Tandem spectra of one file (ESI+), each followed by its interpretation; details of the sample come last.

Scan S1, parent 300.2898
95.086   9 = C7H11+
97.101   22 = C7H13+
100.076   5 = C5H10NO+
109.101   9 = C8H13+
111.080   5 = C7H11O+
111.117   15 = C8H15+
114.091   10 = C6H12NO+
121.101   9 = C9H13+
123.117   4 = C9H15+
128.107   5 = C7H14NO+
135.117   10 = C10H15+
140.144   15 = C9H18N+
142.123   7 = C8H16NO+
149.132   6 = C11H17+
156.139   5 = C9H18NO+
156.175   7 = C10H22N+
184.206   5 = C12H26N+
247.242   22 = C18H31+ (2 H2O + NH3 lost)
254.284   9 = C17H36N+ (CH2O2 lost)
263.734   5
265.253   23 = C18H33O+ (H2O + NH3 lost)
266.284   4
270.279   22 = C17H36NO+ (CH2O lost)
272.295   73 = C17H38NO+ (CO lost)
282.279   100 = C18H36NO+ (H2O lost)
282.315   4
283.262   6 = C18H35O2+ (NH3 lost)
300.292   67 = C18H38NO2+ precursor
Annotation?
C18H38NO2+; most likely C18H37NO2 as [M+H]+. No structure assigned. Elutes at 24.7 min.

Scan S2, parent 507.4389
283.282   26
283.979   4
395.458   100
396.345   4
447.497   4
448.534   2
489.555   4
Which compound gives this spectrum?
Unassigned. Elutes at 24.6 min.

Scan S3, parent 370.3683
95.086   9 = C7H11+
97.101   11 = C7H13+
99.081   11 = C6H11O+
100.075   5 = C5H10NO+
109.101   11 = C8H13+
111.117   5 = C8H15+
116.969   10
121.102   8 = C9H13+
123.116   6 = C9H15+
127.112   42 = C8H15O+
128.108   5 = C7H14NO+
142.123   9 = C8H16NO+
149.060   10
155.143   42 = C10H19O+
183.174   25 = C12H23O+
189.893   5
195.036   28
211.206   11 = C14H27O+
267.267   7 = C18H35O+
282.278   5 = C18H36NO+ (C5H12O lost)
282.317   9 = C19H40N+ (C4H8O2 lost)
308.299   7
310.311   55 = C20H40NO+ (C3H8O lost)
311.286   9
324.326   51 = C21H42NO+ (C2H6O lost)
342.339   8 = C21H44NO2+ (C2H4 lost)
352.357   97 = C23H46NO+ (H2O lost)
370.369   100 = C23H48NO2+ precursor
Which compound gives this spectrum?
Tentative composition C23H48NO2+. Elutes at 24.6 min.

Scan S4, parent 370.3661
95.086   2
97.101   1
109.101   2
110.097   1
195.036   2
298.311   1
324.361   2
328.358   2
340.358   3
352.358   100 = C23H46NO+ (H2O lost)
370.368   47 = C23H48NO2+ precursor
Identity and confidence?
C23H48NO2+; most likely C23H47NO2 as [M+H]+. No structure assigned. Elutes at 37.7 min.

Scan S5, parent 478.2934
93.070   4 = C7H9+
95.086   16 = C7H11+
97.101   6 = C7H13+
102.128   11 = C6H16N+
104.107   6
107.086   4
109.101   12 = C8H13+
119.086   3
121.101   7 = C9H13+
123.080   3
123.117   8 = C9H15+
133.101   4 = C10H13+
135.117   4 = C10H15+
137.132   3
140.144   6 = C9H18N+
149.059   3
149.132   3
151.147   3
161.132   3
163.148   3
184.074   3
263.236   3
306.280   5 = C20H36NO+
337.274   100 = C21H37O3+
366.261   4
389.340   7
419.312   4
459.341   5
What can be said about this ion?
LPE 18:2, C23H44NO7P, [M+H]+; lysophosphatidylethanolamine by its class-specific fragments. Elutes at 17.7 min.

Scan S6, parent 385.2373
95.086   1
103.076   1
109.101   1
188.083   2
189.091   8 = C12H13O2+
217.122   27 = C14H17O2+
227.107   1
255.102   5 = C16H15O3+
269.153   1
270.316   2
283.170   61 = C19H23O2+
298.313   1
311.164   24 = C20H23O3+ (C4H10O lost)
311.236   3 = C22H31O+ (C2H2O3 lost)
323.331   3
324.330   1
329.174   5 = C20H25O4+ (C4H8 lost)
339.232   38 = C23H31O2+ (CH2O2 lost)
354.372   2
356.381   2
366.369   2
367.227   39 = C24H31O3+ (H2O lost)
367.330   1
367.359   1
385.237   100 = C24H33O4+ precursor
Best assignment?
Composition C24H33O4+; not identified further. Elutes at 34.4 min.

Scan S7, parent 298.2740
95.086   12 = C7H11+
97.101   9 = C7H13+
109.101   8 = C8H13+
111.117   4 = C8H15+
112.039   2
121.101   2
123.117   6 = C9H15+
135.117   2
137.133   5 = C10H17+
147.117   3
149.132   2
155.143   12 = C10H19O+
161.133   3
163.148   3
165.128   2
179.143   3
220.142   4
235.242   3
239.237   4
245.227   12 = C18H29+ (2 H2O + NH3 lost)
253.252   7 = C17H33O+ (CH3NO lost)
256.264   13 = C16H34NO+ (C2H2O lost)
263.237   12 = C18H31O+ (H2O + NH3 lost)
270.279   100 = C17H36NO+ (CO lost)
280.179   5
280.263   6 = C18H34NO+ (H2O lost)
281.247   9 = C18H33O2+ (NH3 lost)
298.274   79 = C18H36NO2+ precursor
Annotation?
Composition C18H36NO2+; not identified further. Elutes at 17.2 min.

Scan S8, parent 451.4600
95.086   1 = C7H11+
109.101   1 = C8H13+
123.117   15 = C9H15+
135.080   1 = C9H11O+
140.144   2 = C9H18N+
149.060   1
169.133   1 = C9H17N2O+
312.327   2 = C20H42NO+
378.374   10 = C25H48NO+ (C4H11N lost)
433.407   1
434.436   13 = C29H56NO+ (NH3 lost)
451.463   100 = C29H59N2O+ precursor
Best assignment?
C29H59N2O+; most likely C29H58N2O as [M+H]+. No structure assigned. Elutes at 34.4 min.
Ranked candidates for C29H58N2O [M+H]+: 19% CCCCCCCCCCCCCCCCCCCC(=O)NC1CC(C)(C)NC(C)(C)C1 (in silico); 81% other

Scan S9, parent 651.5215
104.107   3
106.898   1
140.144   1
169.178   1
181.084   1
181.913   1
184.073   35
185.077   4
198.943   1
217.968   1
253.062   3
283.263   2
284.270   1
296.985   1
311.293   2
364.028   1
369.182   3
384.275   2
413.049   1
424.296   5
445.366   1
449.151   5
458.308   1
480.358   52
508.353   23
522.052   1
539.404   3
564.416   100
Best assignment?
Not annotated. Elutes at 24.5 min.

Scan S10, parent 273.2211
109.101   4 = C8H13+
119.086   1 = C9H11+
127.112   3 = C8H15O+
133.101   1 = C10H13+
135.081   2 = C9H11O+
145.101   1 = C11H13+
147.117   14 = C11H15+
149.060   1
149.096   1 = C10H13O+
149.133   2 = C11H17+
159.117   5 = C12H15+
161.096   1 = C11H13O+
167.143   3 = C11H19O+
175.112   4 = C12H15O+ (C7H14 lost)
189.127   5 = C13H17O+ (C6H12 lost)
191.144   1 = C13H19O+ (C6H10 lost)
199.148   3 = C15H19+ (C4H10O lost)
203.143   6 = C14H19O+ (C5H10 lost)
215.179   2 = C16H23+ (C3H6O lost)
217.123   2
217.159   7 = C15H21O+ (C4H8 lost)
229.196   1 = C17H25+ (C2H4O lost)
231.174   2 = C16H23O+ (C3H6 lost)
245.190   1 = C17H25O+ (C2H4 lost)
245.226   2 = C18H29+ (CO lost)
255.174   1
255.211   9 = C19H27+ (H2O lost)
273.221   100 = C19H29O+ precursor
Which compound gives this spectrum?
Composition C19H29O+; not identified further. Elutes at 19.0 min.

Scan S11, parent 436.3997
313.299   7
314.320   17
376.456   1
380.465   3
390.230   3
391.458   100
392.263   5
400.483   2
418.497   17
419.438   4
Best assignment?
Unknown. Elutes at 27.6 min.

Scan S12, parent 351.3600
95.086   12 = C7H11+
97.101   10 = C7H13+
99.080   2 = C6H11O+
109.101   19 = C8H13+
111.117   8 = C8H15+
112.076   1
113.060   2
113.096   4 = C7H13O+
123.081   1
123.117   22 = C9H15+
125.096   1 = C8H13O+
125.133   4 = C9H17+
127.112   1 = C8H15O+
135.118   1 = C10H15+
137.097   1
137.133   8 = C10H17+
141.127   2 = C9H17O+
149.132   1 = C11H17+
151.148   5 = C11H19+
155.107   1
165.164   4 = C12H21+
179.180   1 = C13H23+
293.283   1 = C20H37O+ (C4H10 lost)
309.279   2
309.317   1 = C21H41O+ (C3H6 lost)
333.317   2
333.349   2
351.364   100 = C24H47O+ precursor
Which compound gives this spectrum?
Tentative composition C24H47O+. Elutes at 40.0 min.

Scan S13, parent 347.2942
95.086   4 = C7H11+
97.101   10 = C7H13+
107.049   3 = C7H7O+
109.101   5 = C8H13+
111.117   6 = C8H15+
121.065   2 = C8H9O+
123.080   2 = C8H11O+
123.117   9 = C9H15+
125.132   2 = C9H17+
133.065   2 = C9H9O+
135.081   38 = C9H11O+
137.133   3 = C10H17+
147.081   3 = C10H11O+
149.096   36 = C10H13O+
151.075   16 = C9H11O2+
161.096   5 = C11H13O+
163.112   5 = C11H15O+
165.091   6 = C10H13O2+
175.112   18 = C12H15O+
177.127   2 = C12H17O+
179.107   11 = C11H15O2+
189.127   6 = C13H17O+
203.143   19 = C14H19O+
217.159   4 = C15H21O+
231.174   3 = C16H23O+
245.190   2 = C17H25O+
329.283   3 = C23H37O+ (H2O lost)
347.295   100 = C23H39O2+ precursor
What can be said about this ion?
Composition C23H39O2+; not identified further. Elutes at 35.4 min.

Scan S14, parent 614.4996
140.143   7 = C9H18N+
330.241   1
363.273   1
427.306   18 = C24H43O6+
442.366   2
460.413   2
475.399   5 = C27H55O6+
484.363   11 = C27H50NO6+
501.416   1
502.369   10
502.428   2
539.431   4
581.465   6
596.488   100 = C35H66NO6+ (H2O lost)
Annotation?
Ion C35H68NO7+; neutral C35H67NO7, RDBE 3; structure open. Elutes at 23.7 min.

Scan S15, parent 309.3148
95.086   15 = C7H11+
97.101   10 = C7H13+
99.081   2 = C6H11O+
107.085   1 = C8H11+
109.101   22 = C8H13+
111.117   10 = C8H15+
113.060   2
113.096   4 = C7H13O+
121.101   1 = C9H13+
123.080   1
123.117   26 = C9H15+
125.132   2 = C9H17+
127.112   2 = C8H15O+
137.132   8 = C10H17+
141.127   1 = C9H17O+
151.112   2
151.148   6 = C11H19+
155.107   1
165.128   2
165.164   5 = C12H21+
179.143   2
179.179   3 = C13H23+
193.159   2
197.190   2 = C13H25O+
235.241   1 = C17H31+ (C4H10O lost)
291.268   4
291.305   2 = C21H39+ (H2O lost)
309.316   100 = C21H41O+ precursor
Annotation?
Composition C21H41O+; not identified further. Elutes at 29.8 min.

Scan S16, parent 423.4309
140.144   100 = C9H18N+
301.295   1
405.490   14
What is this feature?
Composition C27H55N2O+; not identified further. Elutes at 28.2 min.
Ranked candidates for C27H54N2O [M+H]+: 27% N-(2,2,6,6-tetramethylpiperidin-4-yl)octadecanamide, CCCCCCCCCCCCCCCCCC(=O)NC1CC(C)(C)NC(C)(C)C1; 73% other

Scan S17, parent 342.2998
123.117   1 = C9H15+
127.112   2 = C8H15O+
183.174   1
184.170   1
185.154   7 = C11H21O2+
202.180   11 = C11H24NO2+
242.212   37 = C14H28NO2+
286.238   2 = C16H32NO3+ (C4H8 lost)
299.314   2
324.292   1
324.326   1
342.300   100 = C20H40NO3+ precursor
Identity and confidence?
C20H40NO3+; most likely C20H39NO3 as [M+H]+. No structure assigned. Elutes at 19.8 min.
Ranked candidates for C20H39NO3 [M+H]+: 15% CCCCCCCCC(=O)OCCN1C(C)(C)CC(O)CC1(C)C (in silico); 85% other

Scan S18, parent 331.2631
95.086   1
97.101   1
109.101   1
121.101   1
123.117   1
135.081   3 = C9H11O+
149.060   4 = C9H9O2+
149.097   1
149.133   1
159.081   2 = C11H11O+
163.149   1
173.096   1
175.112   1
177.091   2 = C11H13O2+
177.164   1
187.112   5 = C13H15O+
191.107   1
191.179   1
201.127   5 = C14H17O+
203.143   1
205.122   1
215.143   1
229.159   50 = C16H21O+
243.174   1
247.169   4 = C16H23O2+ (C6H12 lost)
313.253   2
313.330   1
331.264   100 = C22H35O2+ precursor
What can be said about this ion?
Composition C22H35O2+; not identified further. Elutes at 27.8 min.

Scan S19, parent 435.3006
164.107   2
215.131   8
216.139   11 = C14H18NO+
220.170   19 = C14H22NO+
272.201   100 = C18H26NO+
418.275   3
435.301   58 = C28H39N2O2+ precursor
Annotation?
C28H39N2O2+; most likely C28H38N2O2 as [M+H]+. No structure assigned. Elutes at 24.2 min.

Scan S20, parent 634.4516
103.039   7 = C4H7O3+
121.065   22 = C8H9O+
131.070   6 = C6H11O3+
133.086   100 = C6H13O3+
147.080   13 = C10H11O+
149.096   7 = C10H13O+
163.111   5 = C11H15O+
165.091   27 = C10H13O2+
167.106   3
175.097   3
177.112   24 = C8H17O4+
191.106   5 = C12H15O2+
193.122   3
209.117   10 = C12H17O3+
211.132   3
221.138   3
235.132   2
247.205   48 = C17H27O+
273.221   6 = C19H29O+
289.252   3
291.232   75 = C19H31O2+
317.248   2
335.258   5 = C21H35O3+
367.269   2
410.245   2
491.285   3
521.373   3
522.402   25 = C27H56NO8+
Best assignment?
Composition C33H64NO10+; not identified further. Likely class: Phenol ethers. Elutes at 17.0 min.

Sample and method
Species: Homo sapiens
Acquired on: LTQ Orbitrap Velos
Treatment: icMERS-CoV infection
Time: 48 h
Material: primary human airway epithelial cells
Method: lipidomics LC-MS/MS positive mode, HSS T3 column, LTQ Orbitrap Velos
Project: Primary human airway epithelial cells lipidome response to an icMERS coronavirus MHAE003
